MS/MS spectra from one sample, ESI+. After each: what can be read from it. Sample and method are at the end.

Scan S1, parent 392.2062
99.0444/13[C5H7O2+] 137.0962/11[C9H13O+] 143.0706/19[C7H11O3+] 149.0234/100[C8H5O3+] 150.0267/48 169.1219/10 171.0653/24[C8H11O4+] 209.1329/8[C16H17+ (loss of C5H13NO6)] 237.1291/10 241.1229/8[C16H17O2+ (loss of C5H13NO4)] 251.1451/9 253.1590/11[C18H21O+ (loss of C3H9NO5)] 255.1376/10 269.1541/16[C18H21O2+ (loss of C3H9NO4)] 279.1398/14[C19H19O2+ (loss of C2H11NO4)] 281.1543/10[C19H21O2+ (loss of C2H9NO4)] 283.1339/11[C18H19O3+ (loss of C3H11NO3)] 297.1488/26[C19H21O3+ (loss of C2H9NO3)] 307.1339/8[C20H19O3+ (loss of CH11NO3)] 311.1644/14[C20H23O3+ (loss of CH7NO3)] 315.1592/29 325.1450/21[C20H21O4+ (loss of CH9NO2)] 329.1750/22 339.1589/13 343.1539/17 357.1702/37[C21H25O5+ (loss of H2O + NH3)] 357.2073/9 375.1798/74
Call: C21H30NO6+; most likely C21H26O6 as [M+NH4]+. No structure assigned. Confidence 0.96. Elutes at 8.8 min.

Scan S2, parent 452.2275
107.0859/34[C8H11+] 145.1012/30[C11H13+] 157.1011/33[C12H13+] 201.0918/30[C13H13O2+] 227.1074/35[C15H15O2+] 229.1227/30[C15H17O2+] 241.1244/35 251.1435/31 255.1381/45[C17H19O2+ (loss of C6H15NO6)] 269.1543/44[C18H21O2+ (loss of C5H13NO6)] 279.1381/39 283.1330/42 297.1487/58 311.1276/31 311.1646/48[C20H23O3+ (loss of C3H11NO5)] 315.1590/53 325.1438/72[C20H21O4+ (loss of C3H13NO4)] 329.1754/44[C20H25O4+ (loss of C3H9NO4)] 339.1592/54 343.1542/64 357.1701/77[C21H25O5+ (loss of C2H9NO3)] 375.1810/58[C21H27O6+ (loss of C2H7NO2)] 385.1626/70 389.1964/52[C22H29O6+ (loss of CH5NO2)] 399.2177/31 403.1756/100[C22H27O7+ (loss of CH7NO)] 417.1870/94 435.2014/82
Call: C23H34NO8+; most likely C23H30O8 as [M+NH4]+. No structure assigned. Likely class: Prenol lipids. Confidence 0.96. Elutes at 8.7 min.

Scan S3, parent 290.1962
83.0498/4[C5H7O+] 88.0764/11 89.0797/4 95.0862/4 106.0867/13 107.0901/7 108.0909/6 109.1017/9[C8H13+ (loss of C6H15NO5)] 111.0445/18[C6H7O2+ (loss of C8H21NO3)] 111.0808/6[C7H11O+ (loss of C7H17NO4)] 115.0393/4[C5H7O3+ (loss of C9H21NO2)] 119.0857/5[C9H11+ (loss of C5H17NO5)] 121.1014/5[C9H13+ (loss of C5H15NO5)] 135.1167/7[C10H15+ (loss of C4H13NO5)] 145.1013/7[C11H13+ (loss of C3H15NO5)] 147.1171/5[C11H15+ (loss of C3H13NO5)] 149.0965/4[C10H13O+ (loss of C4H15NO4)] 153.1275/15[C10H17O+ (loss of C4H11NO4)] 163.1119/28[C11H15O+ (loss of C3H13NO4)] 173.0961/9[C12H13O+ (loss of C2H15NO4)] 181.1225/42[C11H17O2+ (loss of C3H11NO3)] 191.1069/46[C12H15O2+ (loss of C2H13NO3)] 209.1174/34[C12H17O3+ (loss of C2H11NO2)] 227.1278/100[C12H19O4+ (loss of C2H9NO)] 230.1216/5 241.1436/49[C13H21O4+ (loss of CH7NO)] 272.1709/6 273.1481/8
Call: C14H28NO5+; most likely C14H24O5 as [M+NH4]+. No structure assigned. Confidence 0.98. Elutes at 9.2 min.

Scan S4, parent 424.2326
171.1174/30[C13H15+] 199.1116/29[C14H15O+] 229.1224/27[C15H17O2+ (loss of C7H17NO5)] 229.1443/60[C12H21O4+ (loss of C10H13NO3)] 241.1231/30 255.1384/39 269.1212/30 269.1533/42 283.1335/36 283.1705/28[C19H23O2+ (loss of C3H11NO5)] 287.1283/27 297.1491/48[C19H21O3+ (loss of C3H13NO4)] 301.1442/33 311.1649/39[C20H23O3+ (loss of C2H11NO4)] 315.1226/35 315.1598/47[C19H23O4+ (loss of C3H11NO3)] 329.1387/40[C19H21O5+ (loss of C3H13NO2)] 329.1759/59[C20H25O4+ (loss of C2H9NO3)] 343.1542/31 343.1913/29[C21H27O4+ (loss of CH7NO3)] 347.1503/39[C19H23O6+ (loss of C3H11NO)] 347.1803/37 357.1706/75[C21H25O5+ (loss of CH9NO2)] 361.2010/41 375.1423/51 375.1817/100[C21H27O6+ (loss of CH7NO)] 389.1972/68[C22H29O6+ (loss of H2O + NH3)] 407.2108/61
Call: C22H34NO7+; most likely C22H30O7 as [M+NH4]+. No structure assigned. Confidence 0.95. Elutes at 9.0 min.

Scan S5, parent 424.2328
133.1013/30[C10H13+] 157.1016/33[C12H13+] 171.1172/32[C13H15+] 237.1288/30 241.1217/33 243.1382/32[C16H19O2+ (loss of C6H15NO5)] 251.1440/32 255.1388/37 269.1541/59 283.1331/44 283.1694/34[C19H23O2+ (loss of C3H11NO5)] 287.1282/30 287.1646/42[C18H23O3+ (loss of C4H11NO4)] 297.1488/73[C19H21O3+ (loss of C3H13NO4)] 301.1433/34 315.1593/64 325.1444/33[C20H21O4+ (loss of C2H13NO3)] 329.1754/80[C20H25O4+ (loss of C2H9NO3)] 333.1696/32 343.1542/54 347.1486/37 347.1865/63[C20H27O5+ (loss of C2H7NO2)] 357.1700/84 361.2016/39[C21H29O5+ (loss of CH5NO2)] 375.1383/40 375.1821/100[C21H27O6+ (loss of CH7NO)] 389.1930/79 407.2081/73[C22H31O7+ (loss of NH3)]
Call: C22H34NO7+; most likely C22H30O7 as [M+NH4]+. No structure assigned. Confidence 0.92. Elutes at 9.5 min.

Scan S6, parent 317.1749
95.0859/16[C7H11+] 105.0704/25[C8H9+] 107.0860/13[C8H11+] 119.0859/14[C9H11+ (loss of C10H14O4)] 121.1014/13[C9H13+ (loss of C10H12O4)] 143.0342/15[C6H7O4+ (loss of C13H18)] 145.1012/13[C11H13+ (loss of C8H12O4)] 157.1013/22[C12H13+ (loss of C7H12O4)] 169.1011/15[C13H13+ (loss of C6H12O4)] 171.1169/21[C13H15+ (loss of C6H10O4)] 183.1172/19[C14H15+ (loss of C5H10O4)] 187.1114/14 197.0967/16[C14H13O+ (loss of C5H12O3)] 197.1329/19[C15H17+ (loss of C4H8O4)] 211.1488/14[C16H19+ (loss of C3H6O4)] 215.1073/17[C14H15O2+ (loss of C5H10O2)] 229.1230/15[C15H17O2+ (loss of C4H8O2)] 239.1431/17[C17H19O+ (loss of C2H6O3)] 243.1385/19[C16H19O2+ (loss of C3H6O2)] 243.1743/19 253.1592/16[C18H21O+ (loss of CH2O2 + H2O)] 257.1177/18[C16H17O3+ (loss of C3H8O)] 257.1541/30[C17H21O2+ (loss of C2H4O2)] 271.1701/40[C18H23O2+ (loss of CH2O2)] 285.1490/19[C18H21O3+ (loss of CH4O)] 299.1649/44[C19H23O3+ (loss of H2O)] 299.2012/18 317.1752/100[C19H25O4+ (precursor)]
Call: Composition C19H25O4+; not identified further. Confidence 1.00. Elutes at 9.5 min.

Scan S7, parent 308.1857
83.0497/4[C5H7O+] 91.0547/3 99.0809/34[C6H11O+] 105.0703/3 119.0494/4[C8H7O+ (loss of C9H19NO3)] 119.0857/4[C9H11+ (loss of C8H15NO4)] 133.0650/8[C9H9O+ (loss of C8H17NO3)] 147.0807/4[C10H11O+ (loss of C7H15NO3)] 151.0755/16[C9H11O2+ (loss of C8H15NO2)] 159.0805/5[C11H11O+ (loss of C6H15NO3)] 161.0598/29[C10H9O2+ (loss of C7H17NO2)] 165.0910/5[C10H13O2+ (loss of C7H13NO2)] 175.0755/5[C11H11O2+ (loss of C6H15NO2)] 185.0599/12 185.1325/3 189.0909/5[C12H13O2+ (loss of C5H13NO2)] 191.1066/3 193.0861/100[C11H13O3+ (loss of C6H13NO)] 201.1275/11[C14H17O+ (loss of C3H9NO3)] 203.0703/9 203.1437/4 213.1275/8[C15H17O+ (loss of C2H9NO3)] 217.0862/5 231.1380/7[C15H19O2+ (loss of C2H7NO2)] 241.1228/5[C16H17O2+ (loss of CH9NO2)] 273.1487/13[C17H21O3+ (loss of H2O + NH3)] 291.1592/97 308.1855/7[C17H26NO4+ (precursor)]
Call: C17H26NO4+; most likely C17H22O4 as [M+NH4]+. No structure assigned. Confidence 0.99. Elutes at 8.9 min.

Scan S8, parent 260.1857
79.0548/1 81.0705/6[C6H9+ (loss of C7H17NO4)] 91.0549/3 93.0704/1 95.0861/1 97.0652/1 105.0703/5[C8H9+ (loss of C5H17NO4)] 107.0859/2 109.0652/1 119.0859/4[C9H11+ (loss of C4H15NO4)] 121.1016/3 123.1171/5[C9H15+ (loss of C4H11NO4)] 133.1015/2 147.1169/36[C11H15+ (loss of C2H11NO4)] 151.1120/6[C10H15O+ (loss of C3H11NO3)] 157.1012/4[C12H13+ (loss of CH13NO4)] 165.1275/20[C11H17O+ (loss of C2H9NO3)] 175.1118/9[C12H15O+ (loss of CH11NO3)] 183.1381/13[C11H19O2+ (loss of C2H7NO2)] 193.1224/8[C12H17O2+ (loss of CH9NO2)] 211.1329/17[C12H19O3+ (loss of CH7NO)] 225.1483/5 229.1436/100[C12H21O4+ (loss of CH5N)] 243.1593/9[C13H23O4+ (loss of NH3)]
Call: C13H26NO4+; most likely C13H22O4 as [M+NH4]+. No structure assigned. Confidence 0.99. Elutes at 8.9 min.

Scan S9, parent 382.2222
133.1015/8[C10H13+] 171.1169/8[C13H15+] 173.1326/27[C13H17+] 185.1328/17[C14H17+ (loss of C6H15NO6)] 187.1483/60[C14H19+ (loss of C6H13NO6)] 201.1278/12[C14H17O+ (loss of C6H15NO5)] 215.1795/18[C16H23+ (loss of C4H9NO6)] 225.1640/27[C17H21+ (loss of C3H11NO6)] 227.1794/20[C17H23+ (loss of C3H9NO6)] 241.1590/17[C17H21O+ (loss of C3H11NO5)] 243.1745/100[C17H23O+ (loss of C3H9NO5)] 245.1539/6[C16H21O2+ (loss of C4H11NO4)] 259.1694/20[C17H23O2+ (loss of C3H9NO4)] 261.1849/17 269.1537/9[C18H21O2+ (loss of C2H11NO4)] 271.1695/7[C18H23O2+ (loss of C2H9NO4)] 273.1518/6 273.1823/7 275.2007/24 287.1640/32 289.1798/16 305.1384/7 305.1751/19[C18H25O4+ (loss of C2H7NO2)] 315.1589/31 319.1902/21 333.1695/62 347.1855/17 365.1962/19[C20H29O6+ (loss of NH3)]
Call: C20H32NO6+; most likely C20H28O6 as [M+NH4]+. No structure assigned. Confidence 0.99. Elutes at 9.1 min.

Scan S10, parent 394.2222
119.0863/17[C9H11+] 133.1015/19[C10H13+] 157.1012/18[C12H13+] 183.1172/18[C14H15+] 197.1320/21 199.1118/17[C14H15O+ (loss of C7H17NO5)] 225.1283/21 239.1431/28 243.1020/17 243.1389/17[C16H19O2+ (loss of C5H13NO4)] 253.1598/20[C18H21O+ (loss of C3H11NO5)] 257.1172/19 257.1543/32[C17H21O2+ (loss of C4H11NO4)] 267.1387/28[C18H19O2+ (loss of C3H13NO4)] 271.1691/29 281.1543/33[C19H21O2+ (loss of C2H11NO4)] 285.1492/36[C18H21O3+ (loss of C3H11NO3)] 299.1648/55[C19H23O3+ (loss of C2H9NO3)] 313.1438/21[C19H21O4+ (loss of C2H11NO2)] 317.1383/27 317.1751/42[C19H25O4+ (loss of C2H7NO2)] 327.1599/53[C20H23O4+ (loss of CH9NO2)] 331.1910/32[C20H27O4+ (loss of CH5NO2)] 341.1748/26 345.1331/20 345.1702/100[C20H25O5+ (loss of CH7NO)] 359.1852/81 377.1966/60[C21H29O6+ (loss of NH3)]
Call: C21H32NO6+; most likely C21H28O6 as [M+NH4]+. No structure assigned. Confidence 0.98. Elutes at 9.4 min.

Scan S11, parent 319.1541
105.0704/9[C8H9+] 121.0648/8[C8H9O+ (loss of C10H14O4)] 143.0858/8[C11H11+ (loss of C7H12O5)] 145.1012/12[C11H13+ (loss of C7H10O5)] 157.1014/14[C12H13+ (loss of C6H10O5)] 159.0808/10[C11H11O+ (loss of C7H12O4)] 171.1169/19[C13H15+ (loss of C5H8O5)] 173.0962/10[C12H13O+ (loss of C6H10O4)] 185.0961/9[C13H13O+ (loss of C5H10O4)] 185.1324/13[C14H17+ (loss of C4H6O5)] 195.1169/9[C15H15+ (loss of C3H8O5)] 197.1328/8[C15H17+ (loss of C3H6O5)] 199.1118/31[C14H15O+ (loss of C4H8O4)] 213.1275/33[C15H17O+ (loss of C3H6O4)] 215.1436/9[C15H19O+ (loss of C3H4O4)] 217.1225/12[C14H17O2+ (loss of C4H6O3)] 227.1067/29[C15H15O2+ (loss of C3H8O3)] 231.1379/10 241.1225/26[C16H17O2+ (loss of C2H6O3)] 259.1332/27[C16H19O3+ (loss of C2H4O2)] 269.1178/12[C17H17O3+ (loss of CH6O2)] 273.1849/11 287.1281/100[C17H19O4+ (loss of CH4O)] 287.1637/10 301.1079/21 301.1803/14 305.1384/63 319.1536/16[C18H23O5+ (precursor)]
Call: Composition C18H23O5+; not identified further. Confidence 1.00. Elutes at 9.4 min.

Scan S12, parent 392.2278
83.0497/11[C5H7O+] 97.0652/6[C6H9O+] 111.0444/48[C6H7O2+] 115.0757/26[C6H11O2+] 129.0550/29[C6H9O3+] 143.0704/49[C7H11O3+] 149.0235/68[C8H5O3+] 150.0268/33 157.1013/6[C12H13+] 161.0810/47[C7H13O4+] 171.1165/6 183.1019/10[C10H15O3+] 215.1278/100[C11H19O4+ (loss of C7H15NO4)] 237.1272/9 255.1378/8 265.1224/6 269.1537/7 283.1325/8 297.1485/11 297.1848/7 315.1595/12 325.1434/8 329.1751/9 343.1548/14 357.1677/10 357.2078/9 375.1783/19 375.2220/9
Call: C18H34NO8+; most likely C18H30O8 as [M+NH4]+. No structure assigned. Confidence 0.98. Elutes at 9.5 min.

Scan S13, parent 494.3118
81.0705/4[C6H9+] 84.0451/17[C4H6NO+] 95.0862/4[C7H11+] 101.0601/4[C5H9O2+] 105.0705/4[C8H9+] 107.0859/5[C8H11+] 116.0710/29[C5H10NO2+] 119.0860/6[C9H11+] 121.1012/5[C9H13+] 123.0806/4[C8H11O+] 124.0761/7[C7H10NO+] 135.0808/4[C9H11O+] 142.0864/4[C7H12NO2+] 143.0709/4[C7H11O3+] 147.1171/4[C11H15+] 156.1021/10[C8H14NO2+] 157.1016/4[C12H13+] 171.1172/5[C13H15+] 173.0969/4[C12H13O+] 236.1657/4[C14H22NO2+] 248.1647/17[C15H22NO2+] 339.1591/4 367.1537/4 427.2199/5 444.2769/5[C26H38NO5+ (loss of CH6O2)] 445.1768/6 476.3011/87[C27H42NO6+ (loss of H2O)] 494.3121/100[C27H44NO7+ (precursor)]
Call: Composition C27H44NO7+; not identified further. Confidence 1.00. Elutes at 9.3 min.

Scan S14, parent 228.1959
79.0549/5[C6H7+ (loss of C7H19NO2)] 81.0705/42[C6H9+ (loss of C7H17NO2)] 83.0862/36[C6H11+ (loss of C7H15NO2)] 85.0654/6[C5H9O+ (loss of C8H17NO)] 91.0549/5[C7H7+ (loss of C6H19NO2)] 93.0704/13[C7H9+ (loss of C6H17NO2)] 95.0861/100[C7H11+ (loss of C6H15NO2)] 97.0653/9[C6H9O+ (loss of C7H17NO)] 97.1017/28[C7H13+ (loss of C6H13NO2)] 105.0705/8[C8H9+ (loss of C5H17NO2)] 107.0859/8[C8H11+ (loss of C5H15NO2)] 109.1016/66[C8H13+ (loss of C5H13NO2)] 111.0808/11[C7H11O+ (loss of C6H15NO)] 111.1171/4[C8H15+ (loss of C5H11NO2)] 119.0858/19[C9H11+ (loss of C4H15NO2)] 121.1016/7[C9H13+ (loss of C4H13NO2)] 123.0808/4[C8H11O+ (loss of C5H15NO)] 123.1171/7[C9H15+ (loss of C4H11NO2)] 133.1013/24[C10H13+ (loss of C3H13NO2)] 135.1170/7[C10H15+ (loss of C3H11NO2)] 137.0963/7 147.1169/12[C11H15+ (loss of C2H11NO2)] 149.1326/8[C11H17+ (loss of C2H9NO2)] 151.1483/10[C11H19+ (loss of C2H7NO2)] 175.1483/73[C13H19+ (loss of 2 H2O + NH3)] 193.1589/27[C13H21O+ (loss of H2O + NH3)] 211.1695/8[C13H23O2+ (loss of NH3)] 228.1959/12[C13H26NO2+ (precursor)]
Call: Composition C13H26NO2+; not identified further. Confidence 1.00. Elutes at 9.4 min.

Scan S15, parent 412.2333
159.1169/25[C12H15+] 173.1324/25[C13H17+] 225.1287/28[C16H17O+ (loss of C5H17NO6)] 239.1437/29 243.1024/25 243.1387/43 257.1184/28 257.1536/43 261.1487/28[C16H21O3+ (loss of C5H13NO4)] 271.1333/26 275.1274/29 275.1625/25 285.1490/53[C18H21O3+ (loss of C3H13NO4)] 289.1445/26 299.1646/30[C19H23O3+ (loss of C2H11NO4)] 303.1236/26 303.1597/68[C18H23O4+ (loss of C3H11NO3)] 313.1437/34[C19H21O4+ (loss of C2H13NO3)] 317.1758/53[C19H25O4+ (loss of C2H9NO3)] 321.1704/31[C18H25O5+ (loss of C3H9NO2)] 331.1540/40 335.1855/52 345.1700/65 349.2019/34[C20H29O5+ (loss of CH5NO2)] 363.1421/33 363.1808/100[C20H27O6+ (loss of CH7NO)] 377.1978/47[C21H29O6+ (loss of H2O + NH3)] 395.2123/41
Call: C21H34NO7+; most likely C21H30O7 as [M+NH4]+. No structure assigned. Confidence 0.96. Elutes at 9.5 min.

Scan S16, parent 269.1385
91.0548/2 93.0705/2 105.0704/2 107.0860/14[C8H11+ (loss of C6H10O5)] 109.0652/2 109.1017/3 115.0394/3 119.0858/2 121.1015/6[C9H13+ (loss of C5H8O5)] 123.0806/2 131.0856/2 133.1013/3 135.0806/7[C9H11O+ (loss of C5H10O4)] 139.1118/9[C9H15O+ (loss of C5H6O4)] 149.0962/13[C10H13O+ (loss of C4H8O4)] 153.0549/2 159.0806/2 163.0755/2 167.0706/2 167.1068/30[C10H15O2+ (loss of C4H6O3)] 177.0911/10[C11H13O2+ (loss of C3H8O3)] 181.1228/3 191.1068/3 195.1018/100[C11H15O3+ (loss of C3H6O2)] 205.0861/5[C12H13O3+ (loss of C2H8O2)] 209.1172/13[C12H17O3+ (loss of C2H4O2)] 237.1123/44[C13H17O4+ (loss of CH4O)] 269.1379/11[C14H21O5+ (precursor)]
Call: C14H21O5+; most likely C14H20O5 as [M+H]+. No structure assigned. Confidence 0.97. Elutes at 9.0 min.

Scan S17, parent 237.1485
85.0655/14[C5H9O+ (loss of C9H12O2)] 93.0705/10[C7H9+ (loss of C7H12O3)] 99.0447/12[C5H7O2+ (loss of C9H14O)] 105.0702/14[C8H9+ (loss of C6H12O3)] 107.0860/11[C8H11+ (loss of C6H10O3)] 119.0856/14[C9H11+ (loss of C5H10O3)] 121.1015/35[C9H13+ (loss of C5H8O3)] 131.0857/16[C10H11+ (loss of C4H10O3)] 133.1013/47[C10H13+ (loss of C4H8O3)] 135.0806/12[C9H11O+ (loss of C5H10O2)] 135.1170/11[C10H15+ (loss of C4H6O3)] 139.0390/9[C7H7O3+ (loss of C7H14)] 145.1014/8[C11H13+ (loss of C3H8O3)] 149.0599/8[C9H9O2+ (loss of C5H12O)] 149.0962/8[C10H13O+ (loss of C4H8O2)] 149.1326/22[C11H17+ (loss of C3H4O3)] 151.1118/8[C10H15O+ (loss of C4H6O2)] 159.1170/12[C12H15+ (loss of C2H6O3)] 163.0757/11[C10H11O2+ (loss of C4H10O)] 173.1326/98[C13H17+ (loss of CH2O2 + H2O)] 175.1482/14[C13H19+ (loss of CH2O3)] 177.0910/11[C11H13O2+ (loss of C3H8O)] 177.1274/56[C12H17O+ (loss of C2H4O2)] 191.1434/28[C13H19O+ (loss of CH2O2)] 201.1276/17[C14H17O+ (loss of 2 H2O)] 205.1231/9[C13H17O2+ (loss of CH4O)] 219.1380/61[C14H19O2+ (loss of H2O)] 237.1483/100[C14H21O3+ (precursor)]
Call: Composition C14H21O3+; not identified further. Confidence 1.00. Elutes at 9.4 min.

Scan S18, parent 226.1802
79.0549/9[C6H7+ (loss of C7H17NO2)] 81.0706/26[C6H9+ (loss of C7H15NO2)] 83.0862/22[C6H11+ (loss of C7H13NO2)] 91.0548/12[C7H7+ (loss of C6H17NO2)] 93.0704/13[C7H9+ (loss of C6H15NO2)] 95.0861/24[C7H11+ (loss of C6H13NO2)] 96.0814/4[C6H10N+ (loss of C7H14O2)] 97.0652/6[C6H9O+ (loss of C7H15NO)] 97.1017/13[C7H13+ (loss of C6H11NO2)] 100.0762/7[C5H10NO+ (loss of C8H14O)] 107.0860/20[C8H11+ (loss of C5H13NO2)] 109.1015/4[C8H13+ (loss of C5H11NO2)] 110.0969/6[C7H12N+ (loss of C6H12O2)] 111.0809/4[C7H11O+ (loss of C6H13NO)] 114.0916/4[C6H12NO+ (loss of C7H12O)] 121.1014/19[C9H13+ (loss of C4H11NO2)] 124.1124/8[C8H14N+ (loss of C5H10O2)] 131.0856/7[C10H11+ (loss of C3H13NO2)] 138.1279/6[C9H16N+ (loss of C4H8O2)] 151.1116/4[C10H15O+ (loss of C3H9NO)] 152.1148/12 163.1481/38[C12H19+ (loss of CH5NO2)] 173.1326/11[C13H17+ (loss of 2 H2O + NH3)] 180.1749/83[C12H22N+ (loss of CH2O2)] 181.1591/11[C12H21O+ (loss of CH3NO)] 198.1853/8[C12H24NO+ (loss of CO)] 208.1700/15[C13H22NO+ (loss of H2O)] 226.1803/100[C13H24NO2+ (precursor)]
Call: Composition C13H24NO2+; not identified further. Confidence 1.00. Elutes at 9.2 min.
Structure candidates, most likely first: 13-amino-13-oxotridecanoic acid, NC(=O)CCCCCCCCCCCC(=O)O as [M+H-H2O]+ (in silico) 9%; azacyclotetradecane-2,14-dione, O=C1CCCCCCCCCCCC(=O)N1 as [M+H]+ 3%; 12-(methylamino)-12-oxododecanoic acid, CNC(=O)CCCCCCCCCCC(=O)O as [M+H-H2O]+ 3%; not listed 85%

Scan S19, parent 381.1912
95.0861/51[C7H11+] 107.0857/52[C8H11+] 145.1018/58[C11H13+] 159.0804/57[C11H11O+] 159.1178/50[C12H15+] 169.1591/48[C11H21O+] 170.1619/63 173.0968/65[C12H13O+] 183.1173/55[C14H15+ (loss of C6H14O7)] 187.1121/63[C13H15O+ (loss of C7H14O6)] 197.1331/51[C15H17+ (loss of C5H12O7)] 201.0916/49[C13H13O2+ (loss of C7H16O5)] 201.1276/50[C14H17O+ (loss of C6H12O6)] 215.1067/62[C14H15O2+ (loss of C6H14O5)] 225.1277/73 229.0863/55 229.1229/100[C15H17O2+ (loss of C5H12O5)] 243.1014/48 243.1384/96[C16H19O2+ (loss of C4H10O5)] 257.1183/65 271.1333/92[C17H19O3+ (loss of C3H10O4)] 285.1494/67[C18H21O3+ (loss of C2H8O4)] 289.1437/81[C17H21O4+ (loss of C3H8O3)] 303.1595/84[C18H23O4+ (loss of C2H6O3)] 317.1386/66 331.1557/63[C19H23O5+ (loss of CH6O2)] 349.1647/77 364.1843/50
Call: C20H29O7+; most likely C20H28O7 as [M+H]+. No structure assigned. Confidence 0.93. Elutes at 9.0 min.

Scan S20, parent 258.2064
79.0549/2 81.0705/9[C6H9+ (loss of C8H19NO3)] 83.0861/6[C6H11+ (loss of C8H17NO3)] 93.0704/4 95.0861/8[C7H11+ (loss of C7H17NO3)] 97.0653/3 97.1017/4[C7H13+ (loss of C7H15NO3)] 107.0859/7[C8H11+ (loss of C6H17NO3)] 109.1015/2 111.0809/3 121.1015/6[C9H13+ (loss of C5H15NO3)] 124.1123/2 125.0963/1 131.0857/2 135.1170/2 138.1277/2 149.1326/2 163.1482/22[C12H19+ (loss of C2H9NO3)] 173.1326/8[C13H17+ (loss of CH11NO3)] 180.1748/24[C12H22N+ (loss of C2H6O3)] 181.1588/11[C12H21O+ (loss of C2H7NO2)] 191.1431/2 198.1853/4 208.1697/10[C13H22NO+ (loss of CH6O2)] 209.1535/2 226.1802/100[C13H24NO2+ (loss of CH4O)] 227.1642/2 258.2058/2[C14H28NO3+ (precursor)]
Call: C14H28NO3+; most likely C14H27NO3 as [M+H]+. No structure assigned. Confidence 0.99. Elutes at 9.1 min.
Structure candidates for C14H27NO3 [M+H]+, most likely first: COC(=O)CCCCCCCCCCCC(N)=O (in silico) 9%; 14-amino-14-oxotetradecanoic acid, NC(=O)CCCCCCCCCCCCC(=O)O (in silico) 3%; not listed 88%

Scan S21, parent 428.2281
119.0860/26[C9H11+] 199.1121/30[C14H15O+] 227.1067/25[C15H15O2+] 231.1015/26 231.1380/26[C15H19O2+ (loss of C6H15NO6)] 241.1222/41 245.1177/34 255.1382/37 259.1337/51 269.1177/34 273.1490/53 283.1331/36[C18H19O3+ (loss of C3H15NO5)] 287.1284/45 287.1652/25[C18H23O3+ (loss of C3H11NO5)] 301.1438/65[C18H21O4+ (loss of C3H13NO4)] 305.1389/28 315.1593/37 319.1552/56[C18H23O5+ (loss of C3H11NO3)] 329.1390/33[C19H21O5+ (loss of C2H13NO3)] 333.1704/59[C19H25O5+ (loss of C2H9NO3)] 343.1551/30[C20H23O5+ (loss of CH11NO3)] 347.1499/47[C19H23O6+ (loss of C2H11NO2)] 351.1423/30 351.1830/30 361.1647/78 379.1372/26 379.1761/100[C20H27O7+ (loss of CH7NO)] 393.1938/40
Call: C21H34NO8+; most likely C21H30O8 as [M+NH4]+. No structure assigned. Confidence 0.98. Elutes at 8.9 min.

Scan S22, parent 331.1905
109.1016/49[C8H13+] 111.1173/45[C8H15+] 119.0861/15[C9H11+] 157.1009/16[C12H13+ (loss of C8H14O4)] 159.0806/46[C11H11O+ (loss of C9H16O3)] 169.1009/16[C13H13+ (loss of C7H14O4)] 171.1165/17[C13H15+ (loss of C7H12O4)] 173.0960/17[C12H13O+ (loss of C8H14O3)] 183.1169/19[C14H15+ (loss of C6H12O4)] 185.0964/34[C13H13O+ (loss of C7H14O3)] 197.0965/14[C14H13O+ (loss of C6H14O3)] 197.1332/14[C15H17+ (loss of C5H10O4)] 199.1116/16[C14H15O+ (loss of C6H12O3)] 203.0698/20 211.1119/25[C15H15O+ (loss of C5H12O3)] 225.1283/26[C16H17O+ (loss of C4H10O3)] 225.1637/18[C17H21+ (loss of C3H6O4)] 229.1222/15 253.1219/16 267.1732/15 269.1901/29[C19H25O+ (loss of CH2O3)] 271.1335/30[C17H19O3+ (loss of C3H8O)] 271.1696/16[C18H23O2+ (loss of C2H4O2)] 285.1855/24[C19H25O2+ (loss of CH2O2)] 299.1295/17 313.1443/16 313.1805/49[C20H25O3+ (loss of H2O)] 331.1911/100[C20H27O4+ (precursor)]
Call: Composition C20H27O4+; not identified further. Confidence 1.00. Elutes at 8.9 min.

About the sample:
Source given for the study: environmental samples
Acquired on: Q Exactive
Study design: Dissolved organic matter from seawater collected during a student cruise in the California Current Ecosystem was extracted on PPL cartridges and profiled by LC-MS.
Extract: solid-phase extraction, PPL cartridge
Material: seawater dissolved organic matter
Setting: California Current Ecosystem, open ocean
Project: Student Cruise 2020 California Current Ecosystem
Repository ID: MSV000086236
